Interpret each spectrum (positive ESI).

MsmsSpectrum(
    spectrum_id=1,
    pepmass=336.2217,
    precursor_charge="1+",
    data={81.069: (82, "C6H9+"), 95.083: 80, 107.083: 67, 108.012: (97, "C2H6NO2S+"), 119.086: (105, "C9H11+"), 123.116: (66, "C9H15+"), 126.022: (1000, "C2H8NO3S+"), 131.084: (90, "C10H11+"), 133.100: (71, "C10H13+"), 145.101: (91, "C11H13+ (loss of C5H21NO4S)"), 149.059: (75, "C9H9O2+ (loss of C7H25NO2S)"), 161.097: 64, 187.149: 60, 243.211: 73}
)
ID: Likely formula C16H33NO4S ([M+H]+, ion C16H34NO4S+). Likely class: Fatty Acyls. Estimated probability 0.90. It comes off at 6.7 min.
Structure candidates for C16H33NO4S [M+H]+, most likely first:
0.44 N-tetradecanoyl-taurine, CCCCCCCCCCCCCC(=O)NCCS(=O)(=O)O
0.56 something else

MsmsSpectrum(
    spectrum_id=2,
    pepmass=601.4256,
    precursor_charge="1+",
    data={91.053: (299, "C7H7+"), 105.070: (341, "C8H9+"), 119.086: (339, "C9H11+"), 131.086: (442, "C10H11+"), 133.101: (522, "C10H13+"), 145.101: (345, "C11H13+"), 147.117: (479, "C11H15+"), 149.132: (285, "C11H17+"), 159.117: (497, "C12H15+"), 161.133: (331, "C12H17+"), 171.117: (267, "C13H15+"), 173.133: (295, "C13H17+"), 301.217: (536, "C20H29O2+"), 601.424: (1000, "C40H57O4+ (precursor)")}
)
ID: Composition C40H57O4+; not identified further. Estimated probability 1.00. It comes off at 6.7 min.

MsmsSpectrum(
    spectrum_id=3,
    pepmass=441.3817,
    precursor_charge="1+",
    data={112.087: (89, "C5H10N3+"), 114.101: 36, 115.087: (36, "C5H11N2O+"), 116.070: (168, "C5H10NO2+"), 130.087: 52, 158.093: (440, "C6H12N3O2+"), 159.097: 49, 175.119: (341, "C6H15N4O2+"), 382.333: (234, "C23H44NO3+ (loss of CH5N3)"), 383.336: 71, 424.354: (125, "C24H46N3O3+ (loss of NH3)"), 425.355: 35, 439.365: 100, 441.381: (1000, "C24H49N4O3+ (precursor)")}
)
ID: Level 2: C24H48N4O3 | [M+H]+ | CCCCCCCCCCCCCCCCCC(=O)NC(CCCN=C(N)N)C(=O)O Chain, branch and double-bond positions are not determined. It comes off at 6.6 min.

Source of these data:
Species: Kyphosus hawaiiensis
Acquired on: maXis
Preparation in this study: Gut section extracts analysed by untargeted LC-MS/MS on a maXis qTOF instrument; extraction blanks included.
Material: gut (foregut or midgut)
Setting: wild-caught
Treatment: wild diet
Project: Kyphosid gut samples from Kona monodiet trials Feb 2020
Tags: fish, seaweed, digestion, metabolomics
